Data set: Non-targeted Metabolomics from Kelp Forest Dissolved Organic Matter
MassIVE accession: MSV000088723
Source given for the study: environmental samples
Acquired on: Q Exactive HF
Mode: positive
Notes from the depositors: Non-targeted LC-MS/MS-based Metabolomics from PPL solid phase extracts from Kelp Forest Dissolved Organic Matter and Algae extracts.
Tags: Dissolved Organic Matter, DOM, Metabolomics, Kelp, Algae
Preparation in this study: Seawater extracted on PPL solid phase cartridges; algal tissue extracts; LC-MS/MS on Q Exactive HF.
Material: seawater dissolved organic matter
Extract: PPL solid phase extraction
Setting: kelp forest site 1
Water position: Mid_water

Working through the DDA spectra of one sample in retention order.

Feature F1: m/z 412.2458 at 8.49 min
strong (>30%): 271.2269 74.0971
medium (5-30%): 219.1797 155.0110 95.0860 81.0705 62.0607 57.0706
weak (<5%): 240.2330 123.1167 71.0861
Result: [M+H]+ of LPE 13:0, C18H38NO7P (rule-based lipid annotation). Branching and the place of the chain on the backbone are not determined.
Peak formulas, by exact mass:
  271.2269 C16H31O3+
  240.2330 C15H30NO+
  155.0110 C3H8O5P+
  123.1167 C9H15+
  95.0860 C7H11+
  81.0705 C6H9+
  74.0971 C4H12N+
  71.0861 C5H11+
  62.0607 C2H8NO+
  57.0706 C4H9+

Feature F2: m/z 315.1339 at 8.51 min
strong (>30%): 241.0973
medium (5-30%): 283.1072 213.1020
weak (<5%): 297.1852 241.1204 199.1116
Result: Ion C17H19N2O4+, likely [M+H]+ of C17H18N2O4; structure open. (p = 0.91).
Peak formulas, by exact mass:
  241.0973 C14H13N2O2+ (C3H6O2 lost)
  213.1020 C13H13N2O+
  199.1116 C14H15O+

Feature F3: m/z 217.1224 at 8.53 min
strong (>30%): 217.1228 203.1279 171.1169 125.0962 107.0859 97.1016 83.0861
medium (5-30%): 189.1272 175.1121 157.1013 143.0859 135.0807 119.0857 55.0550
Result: Composition C14H17O2+; not identified further. (p = 0.99).
Peak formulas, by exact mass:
  217.1228 precursor
  189.1272 C13H17O+ (CO lost)
  175.1121 C12H15O+ (C2H2O lost)
  171.1169 C13H15+ (CH2O2 lost)
  157.1013 C12H13+ (C2H4O2 lost)
  143.0859 C11H11+ (C3H6O2 lost)
  135.0807 C9H11O+ (C5H6O lost)
  125.0962 C8H13O+ (C6H4O lost)
  119.0857 C9H11+ (C5H6O2 lost)
  107.0859 C8H11+
  97.1016 C7H13+
  83.0861 C6H11+
  55.0550 C4H7+

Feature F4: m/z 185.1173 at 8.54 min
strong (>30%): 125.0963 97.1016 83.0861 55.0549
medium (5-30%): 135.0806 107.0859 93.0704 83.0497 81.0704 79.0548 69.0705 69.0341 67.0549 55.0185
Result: Composition C10H17O3+; not identified further. (p = 1.00).
Peak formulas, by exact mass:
  135.0806 C9H11O+ (CH6O2 lost)
  125.0963 C8H13O+ (C2H4O2 lost)
  107.0859 C8H11+ (C2H6O3 lost)
  97.1016 C7H13+ (C3H4O3 lost)
  93.0704 C7H9+ (C3H8O3 lost)
  83.0861 C6H11+
  83.0497 C5H7O+
  81.0704 C6H9+
  79.0548 C6H7+
  69.0705 C5H9+
  69.0341 C4H5O+
  67.0549 C5H7+
  55.0549 C4H7+
  55.0185 C3H3O+

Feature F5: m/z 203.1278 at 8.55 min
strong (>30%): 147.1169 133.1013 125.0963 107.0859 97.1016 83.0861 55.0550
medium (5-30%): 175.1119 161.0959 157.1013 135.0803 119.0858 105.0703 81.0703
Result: Composition C10H19O4+; not identified further. Possibly formed in the source. (p = 1.00).
Peak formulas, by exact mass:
  135.0803 C9H11O+ (CH8O3 lost)
  125.0963 C8H13O+ (C2H6O3 lost)
  119.0858 C9H11+ (CH8O4 lost)
  107.0859 C8H11+ (C2H8O4 lost)
  105.0703 C8H9+ (C2H10O4 lost)
  97.1016 C7H13+
  83.0861 C6H11+
  81.0703 C6H9+
  55.0550 C4H7+

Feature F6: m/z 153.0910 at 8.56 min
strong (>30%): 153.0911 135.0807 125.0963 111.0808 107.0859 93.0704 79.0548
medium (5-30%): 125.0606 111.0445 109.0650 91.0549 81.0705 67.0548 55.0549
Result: Composition C9H13O2+; not identified further. Possibly formed in the source. (p = 1.00).
Peak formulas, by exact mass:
  153.0911 precursor
  135.0807 C9H11O+ (H2O lost)
  125.0963 C8H13O+ (CO lost)
  125.0606 C7H9O2+ (C2H4 lost)
  111.0808 C7H11O+ (C2H2O lost)
  111.0445 C6H7O2+ (C3H6 lost)
  109.0650 C7H9O+ (C2H4O lost)
  107.0859 C8H11+ (CH2O2 lost)
  93.0704 C7H9+ (C2H4O2 lost)
  91.0549 C7H7+ (C2H6O2 lost)
  81.0705 C6H9+ (C3H4O2 lost)
  79.0548 C6H7+ (C3H6O2 lost)
  67.0548 C5H7+ (C4H6O2 lost)
  55.0549 C4H7+ (C5H6O2 lost)

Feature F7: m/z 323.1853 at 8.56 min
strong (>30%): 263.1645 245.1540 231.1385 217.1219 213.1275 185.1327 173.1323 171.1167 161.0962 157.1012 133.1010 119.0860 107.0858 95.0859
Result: Ion C18H27O5+, likely [M+H]+ of C18H26O5; structure open. (p = 0.83).
Peak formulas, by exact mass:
  263.1645 C16H23O3+ (C2H4O2 lost)
  245.1540 C16H21O2+ (C2H6O3 lost)
  231.1385 C15H19O2+ (C3H8O3 lost)
  217.1219 C14H17O2+
  213.1275 C15H17O+
  185.1327 C14H17+
  173.1323 C13H17+
  171.1167 C13H15+
  161.0962 C11H13O+
  157.1012 C12H13+
  133.1010 C10H13+
  119.0860 C9H11+
  107.0858 C8H11+
  95.0859 C7H11+

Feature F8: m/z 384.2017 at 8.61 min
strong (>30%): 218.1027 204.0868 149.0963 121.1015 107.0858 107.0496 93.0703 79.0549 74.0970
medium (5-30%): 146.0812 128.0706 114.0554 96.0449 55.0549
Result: Composition C19H30NO7+; not identified further. (p = 0.97).
Peak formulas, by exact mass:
  218.1027 C9H16NO5+
  204.0868 C8H14NO5+
  149.0963 C10H13O+
  146.0812 C6H12NO3+
  128.0706 C6H10NO2+
  121.1015 C9H13+
  114.0554 C5H8NO2+
  107.0858 C8H11+
  107.0496 C7H7O+
  96.0449 C5H6NO+
  93.0703 C7H9+
  79.0549 C6H7+
  74.0970 C4H12N+
  55.0549 C4H7+

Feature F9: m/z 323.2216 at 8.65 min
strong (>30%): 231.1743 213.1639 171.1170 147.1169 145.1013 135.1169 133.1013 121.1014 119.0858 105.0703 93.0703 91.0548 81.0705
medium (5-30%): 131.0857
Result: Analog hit: 3-HYDROXY-4-(SUCCIN-2-YL)-CARYOLANE delta-LACTONE | CC12CCC3C(CC3(C)C)C3(C1)OC(=O)CC(C(=O)O)C3CC2 | [M+H]+ | delta +2.0157 | +H2. So [M+H]+ of C19H30O4. Probably two more hydrogens (a reduced form); the site is not known. Treat the relationship as a lead only.
Peak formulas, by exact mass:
  171.1170 C13H15+
  147.1169 C11H15+
  145.1013 C11H13+
  135.1169 C10H15+
  133.1013 C10H13+
  131.0857 C10H11+
  121.1014 C9H13+
  119.0858 C9H11+
  105.0703 C8H9+
  93.0703 C7H9+
  91.0548 C7H7+
  81.0705 C6H9+

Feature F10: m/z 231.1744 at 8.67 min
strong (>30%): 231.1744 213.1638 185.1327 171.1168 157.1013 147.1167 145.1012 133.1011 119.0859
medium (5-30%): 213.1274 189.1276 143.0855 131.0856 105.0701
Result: Composition C16H23O+; not identified further. (p = 1.00).
Peak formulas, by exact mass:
  231.1744 precursor
  213.1638 C16H21+ (H2O lost)
  189.1276 C13H17O+ (C3H6 lost)
  185.1327 C14H17+ (C2H6O lost)
  171.1168 C13H15+ (C3H8O lost)
  157.1013 C12H13+ (C4H10O lost)
  147.1167 C11H15+ (C5H8O lost)
  145.1012 C11H13+ (C5H10O lost)
  143.0855 C11H11+ (C5H12O lost)
  133.1011 C10H13+ (C6H10O lost)
  131.0856 C10H11+
  119.0859 C9H11+
  105.0701 C8H9+

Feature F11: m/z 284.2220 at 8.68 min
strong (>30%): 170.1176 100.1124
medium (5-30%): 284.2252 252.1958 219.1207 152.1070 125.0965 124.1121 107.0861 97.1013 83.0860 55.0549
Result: Ion C16H30NO3+, likely [M+H]+ of C16H29NO3; structure open. Likely class: Fatty Acyls. (p = 0.96).
Peak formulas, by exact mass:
  284.2252 precursor
  252.1958 C15H26NO2+ (CH4O lost)
  170.1176 C9H16NO2+
  152.1070 C9H14NO+
  125.0965 C8H13O+
  124.1121 C8H14N+
  107.0861 C8H11+
  100.1124 C6H14N+
  97.1013 C7H13+
  83.0860 C6H11+
  55.0549 C4H7+

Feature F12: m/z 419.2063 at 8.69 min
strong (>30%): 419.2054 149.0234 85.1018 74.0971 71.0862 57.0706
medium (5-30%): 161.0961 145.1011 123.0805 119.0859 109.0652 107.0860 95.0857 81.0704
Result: Composition C23H31O7+; not identified further. (p = 0.91).
Peak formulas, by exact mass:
  419.2054 precursor
  161.0961 C11H13O+
  149.0234 C8H5O3+
  145.1011 C11H13+
  123.0805 C8H11O+
  119.0859 C9H11+
  109.0652 C7H9O+
  107.0860 C8H11+
  95.0857 C7H11+
  85.1018 C6H13+
  81.0704 C6H9+
  71.0862 C5H11+
  57.0706 C4H9+

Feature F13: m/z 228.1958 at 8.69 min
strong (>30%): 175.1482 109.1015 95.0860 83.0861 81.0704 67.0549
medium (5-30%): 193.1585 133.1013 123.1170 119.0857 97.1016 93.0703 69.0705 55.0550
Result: Composition C13H26NO2+; not identified further. (p = 1.00).
Peak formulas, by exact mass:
  193.1585 C13H21O+ (H2O + NH3 lost)
  175.1482 C13H19+ (2 H2O + NH3 lost)
  133.1013 C10H13+ (C3H13NO2 lost)
  123.1170 C9H15+
  119.0857 C9H11+
  109.1015 C8H13+
  97.1016 C7H13+
  95.0860 C7H11+
  93.0703 C7H9+
  83.0861 C6H11+
  81.0704 C6H9+
  69.0705 C5H9+
  67.0549 C5H7+
  55.0550 C4H7+

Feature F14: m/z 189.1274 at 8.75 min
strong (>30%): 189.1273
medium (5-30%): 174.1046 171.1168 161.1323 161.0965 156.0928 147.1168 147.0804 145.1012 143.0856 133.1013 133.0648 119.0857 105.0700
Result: Composition C13H17O+; not identified further. (p = 1.00).
Peak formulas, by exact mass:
  189.1273 precursor
  174.1046 C12H14O+•
  171.1168 C13H15+ (H2O lost)
  161.1323 C12H17+ (CO lost)
  161.0965 C11H13O+ (C2H4 lost)
  156.0928 C12H12+•
  147.1168 C11H15+ (C2H2O lost)
  147.0804 C10H11O+ (C3H6 lost)
  145.1012 C11H13+ (C2H4O lost)
  143.0856 C11H11+ (C2H6O lost)
  133.1013 C10H13+ (C3H4O lost)
  133.0648 C9H9O+ (C4H8 lost)
  119.0857 C9H11+ (C4H6O lost)
  105.0700 C8H9+ (C5H8O lost)

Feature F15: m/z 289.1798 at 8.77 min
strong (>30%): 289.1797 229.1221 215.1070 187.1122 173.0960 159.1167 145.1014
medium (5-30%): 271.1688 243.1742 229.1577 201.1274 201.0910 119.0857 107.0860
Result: Composition C18H25O3+; not identified further. (p = 0.99).
Peak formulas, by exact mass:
  289.1797 precursor
  243.1742 C17H23O+ (CH2O2 lost)
  229.1221 C15H17O2+ (C3H8O lost)
  215.1070 C14H15O2+ (C4H10O lost)
  201.1274 C14H17O+ (C4H8O2 lost)
  201.0910 C13H13O2+ (C5H12O lost)
  187.1122 C13H15O+
  173.0960 C12H13O+
  159.1167 C12H15+
  145.1014 C11H13+
  119.0857 C9H11+
  107.0860 C8H11+

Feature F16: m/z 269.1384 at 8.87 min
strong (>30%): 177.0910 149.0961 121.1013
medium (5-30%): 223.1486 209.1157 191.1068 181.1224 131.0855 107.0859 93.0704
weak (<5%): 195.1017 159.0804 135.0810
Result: Composition C14H21O5+; not identified further. (p = 1.00).
Peak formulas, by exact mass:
  195.1017 C11H15O3+ (C3H6O2 lost)
  191.1068 C12H15O2+ (C2H6O3 lost)
  181.1224 C11H17O2+ (C3H4O3 lost)
  177.0910 C11H13O2+ (C3H8O3 lost)
  159.0804 C11H11O+
  149.0961 C10H13O+
  135.0810 C9H11O+
  131.0855 C10H11+
  121.1013 C9H13+
  107.0859 C8H11+
  93.0704 C7H9+

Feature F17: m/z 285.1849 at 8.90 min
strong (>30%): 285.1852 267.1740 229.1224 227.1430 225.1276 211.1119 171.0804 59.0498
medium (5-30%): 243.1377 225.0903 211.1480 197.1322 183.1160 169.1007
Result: Composition C19H25O2+; not identified further. (p = 1.00).
Peak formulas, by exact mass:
  285.1852 precursor
  243.1377 C16H19O2+ (C3H6 lost)
  229.1224 C15H17O2+ (C4H8 lost)
  227.1430 C16H19O+ (C3H6O lost)
  225.1276 C16H17O+ (C3H8O lost)
  211.1480 C16H19+ (C3H6O2 lost)
  211.1119 C15H15O+ (C4H10O lost)
  197.1322 C15H17+ (C4H8O2 lost)
  171.0804 C12H11O+
  169.1007 C13H13+
  59.0498 C3H7O+

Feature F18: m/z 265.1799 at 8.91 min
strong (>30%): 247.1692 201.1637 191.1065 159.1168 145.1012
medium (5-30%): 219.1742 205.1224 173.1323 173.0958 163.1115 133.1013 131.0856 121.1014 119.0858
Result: Ion C16H25O3+, likely [M+H]+ of C16H24O3; structure open. (p = 0.89).
Peak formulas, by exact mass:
  247.1692 C16H23O2+ (H2O lost)
  219.1742 C15H23O+ (CH2O2 lost)
  205.1224 C13H17O2+ (C3H8O lost)
  201.1637 C15H21+ (CH2O2 + H2O lost)
  191.1065 C12H15O2+ (C4H10O lost)
  173.1323 C13H17+ (C3H8O3 lost)
  163.1115 C11H15O+
  159.1168 C12H15+
  145.1012 C11H13+
  133.1013 C10H13+
  131.0856 C10H11+
  121.1014 C9H13+
  119.0858 C9H11+

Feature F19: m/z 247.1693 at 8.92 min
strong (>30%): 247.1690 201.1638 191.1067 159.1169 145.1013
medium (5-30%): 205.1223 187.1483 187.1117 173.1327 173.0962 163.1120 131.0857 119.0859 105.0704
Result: Composition C16H23O2+; not identified further. (p = 1.00).
Peak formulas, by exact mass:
  247.1690 precursor
  205.1223 C13H17O2+ (C3H6 lost)
  201.1638 C15H21+ (CH2O2 lost)
  191.1067 C12H15O2+ (C4H8 lost)
  187.1483 C14H19+ (C2H4O2 lost)
  187.1117 C13H15O+ (C3H8O lost)
  173.1327 C13H17+ (C3H6O2 lost)
  173.0962 C12H13O+ (C4H10O lost)
  163.1120 C11H15O+ (C5H8O lost)
  159.1169 C12H15+ (C4H8O2 lost)
  145.1013 C11H13+
  131.0857 C10H11+
  119.0859 C9H11+
  105.0704 C8H9+

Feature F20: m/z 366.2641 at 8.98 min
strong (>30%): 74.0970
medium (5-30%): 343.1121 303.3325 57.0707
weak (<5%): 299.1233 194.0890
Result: Composition C21H36NO4+; not identified further. (p = 0.99).
Peak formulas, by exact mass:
  74.0970 C4H12N+
  57.0707 C4H9+

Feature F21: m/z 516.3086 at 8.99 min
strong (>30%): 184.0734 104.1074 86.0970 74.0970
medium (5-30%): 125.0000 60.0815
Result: LPC 18:4, C26H46NO7P, [M+H]+; lysophosphatidylcholine by its class-specific fragments.
Peak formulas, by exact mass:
  184.0734 C5H15NO4P+
  125.0000 C2H6O4P+
  104.1074 C5H14NO+
  86.0970 C5H12N+
  74.0970 C4H12N+
  60.0815 C3H10N+

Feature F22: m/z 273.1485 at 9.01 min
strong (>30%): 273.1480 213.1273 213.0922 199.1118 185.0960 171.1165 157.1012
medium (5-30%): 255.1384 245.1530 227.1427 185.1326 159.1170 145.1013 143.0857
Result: Composition C17H21O3+; not identified further. (p = 0.99).
Peak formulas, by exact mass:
  273.1480 precursor
  255.1384 C17H19O2+ (H2O lost)
  227.1427 C16H19O+ (CH2O2 lost)
  213.1273 C15H17O+ (C2H4O2 lost)
  213.0922 C14H13O2+ (C3H8O lost)
  199.1118 C14H15O+ (C3H6O2 lost)
  185.1326 C14H17+ (C3H4O3 lost)
  185.0960 C13H13O+ (C4H8O2 lost)
  171.1165 C13H15+
  159.1170 C12H15+
  157.1012 C12H13+
  145.1013 C11H13+
  143.0857 C11H11+

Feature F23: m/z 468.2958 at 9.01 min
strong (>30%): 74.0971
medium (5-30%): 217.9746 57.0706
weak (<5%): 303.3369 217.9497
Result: No annotation.

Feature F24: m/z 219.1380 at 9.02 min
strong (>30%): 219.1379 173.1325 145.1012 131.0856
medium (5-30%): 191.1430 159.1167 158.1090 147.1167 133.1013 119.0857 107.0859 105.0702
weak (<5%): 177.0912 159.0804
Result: Composition C14H19O2+; not identified further. (p = 1.00).
Peak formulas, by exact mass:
  219.1379 precursor
  191.1430 C13H19O+ (CO lost)
  177.0912 C11H13O2+ (C3H6 lost)
  173.1325 C13H17+ (CH2O2 lost)
  159.1167 C12H15+ (C2H4O2 lost)
  159.0804 C11H11O+ (C3H8O lost)
  147.1167 C11H15+ (C3H4O2 lost)
  145.1012 C11H13+ (C3H6O2 lost)
  133.1013 C10H13+ (C4H6O2 lost)
  131.0856 C10H11+ (C4H8O2 lost)
  119.0857 C9H11+
  107.0859 C8H11+
  105.0702 C8H9+

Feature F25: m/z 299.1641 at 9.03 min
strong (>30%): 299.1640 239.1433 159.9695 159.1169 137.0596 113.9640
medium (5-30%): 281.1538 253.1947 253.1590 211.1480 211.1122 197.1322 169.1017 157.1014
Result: Composition C19H23O3+; not identified further. (p = 0.95).
Peak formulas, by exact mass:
  299.1640 precursor
  281.1538 C19H21O2+ (H2O lost)
  253.1590 C18H21O+ (CH2O2 lost)
  239.1433 C17H19O+ (C2H4O2 lost)
  211.1480 C16H19+ (C3H4O3 lost)
  211.1122 C15H15O+ (C4H8O2 lost)
  197.1322 C15H17+
  169.1017 C13H13+
  159.1169 C12H15+
  157.1014 C12H13+
  137.0596 C8H9O2+

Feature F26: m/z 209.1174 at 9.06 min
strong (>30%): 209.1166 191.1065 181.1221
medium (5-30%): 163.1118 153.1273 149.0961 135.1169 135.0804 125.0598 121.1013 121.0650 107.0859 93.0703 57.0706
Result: Composition C12H17O3+; not identified further. (p = 0.99).
Peak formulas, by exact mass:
  209.1166 precursor
  191.1065 C12H15O2+ (H2O lost)
  181.1221 C11H17O2+ (CO lost)
  163.1118 C11H15O+ (CH2O2 lost)
  153.1273 C10H17O+ (C2O2 lost)
  149.0961 C10H13O+ (C2H4O2 lost)
  135.1169 C10H15+ (C2H2O3 lost)
  135.0804 C9H11O+ (C3H6O2 lost)
  125.0598 C7H9O2+ (C5H8O lost)
  121.1013 C9H13+ (C3H4O3 lost)
  121.0650 C8H9O+ (C4H8O2 lost)
  107.0859 C8H11+
  93.0703 C7H9+
  57.0706 C4H9+

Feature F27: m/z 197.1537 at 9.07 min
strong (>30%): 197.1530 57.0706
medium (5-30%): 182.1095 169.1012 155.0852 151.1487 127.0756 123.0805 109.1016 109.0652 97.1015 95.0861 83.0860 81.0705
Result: Ion C12H21O2+, likely [M+H]+ of C12H20O2; structure open. (p = 0.94).
Peak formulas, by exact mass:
  197.1530 precursor
  151.1487 C11H19+ (CH2O2 lost)
  127.0756 C7H11O2+ (C5H10 lost)
  123.0805 C8H11O+ (C4H10O lost)
  109.1016 C8H13+ (C4H8O2 lost)
  109.0652 C7H9O+ (C5H12O lost)
  97.1015 C7H13+
  95.0861 C7H11+
  83.0860 C6H11+
  81.0705 C6H9+
  57.0706 C4H9+

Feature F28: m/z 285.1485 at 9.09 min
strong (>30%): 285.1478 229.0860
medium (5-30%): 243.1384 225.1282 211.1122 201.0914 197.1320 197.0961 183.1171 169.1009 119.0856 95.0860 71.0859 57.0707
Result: Composition C18H21O3+; not identified further. (p = 1.00).
Peak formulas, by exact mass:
  285.1478 precursor
  243.1384 C16H19O2+ (C2H2O lost)
  229.0860 C14H13O3+ (C4H8 lost)
  225.1282 C16H17O+ (C2H4O2 lost)
  211.1122 C15H15O+ (C3H6O2 lost)
  201.0914 C13H13O2+ (C5H8O lost)
  197.0961 C14H13O+ (C4H8O2 lost)
  183.1171 C14H15+
  169.1009 C13H13+
  119.0856 C9H11+
  95.0860 C7H11+
  71.0859 C5H11+
  57.0707 C4H9+

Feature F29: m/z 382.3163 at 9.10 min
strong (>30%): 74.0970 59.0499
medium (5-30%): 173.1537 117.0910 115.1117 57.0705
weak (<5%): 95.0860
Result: Composition C19H44NO6+; not identified further. Likely class: Organooxygen compounds. (p = 0.99).
Peak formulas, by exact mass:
  173.1537 C10H21O2+
  117.0910 C6H13O2+
  115.1117 C7H15O+
  95.0860 C7H11+
  59.0499 C3H7O+
  57.0705 C4H9+

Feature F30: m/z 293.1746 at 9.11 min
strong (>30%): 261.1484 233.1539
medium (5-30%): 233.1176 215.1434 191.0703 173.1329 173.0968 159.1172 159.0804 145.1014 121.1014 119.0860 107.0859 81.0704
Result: Composition C17H25O4+; not identified further. (p = 1.00).
Peak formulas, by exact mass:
  261.1484 C16H21O3+ (CH4O lost)
  233.1539 C15H21O2+ (C2H4O2 lost)
  233.1176 C14H17O3+ (C3H8O lost)
  215.1434 C15H19O+ (C2H6O3 lost)
  191.0703 C11H11O3+
  173.1329 C13H17+
  173.0968 C12H13O+
  159.1172 C12H15+
  159.0804 C11H11O+
  145.1014 C11H13+
  121.1014 C9H13+
  119.0860 C9H11+
  107.0859 C8H11+
  81.0704 C6H9+
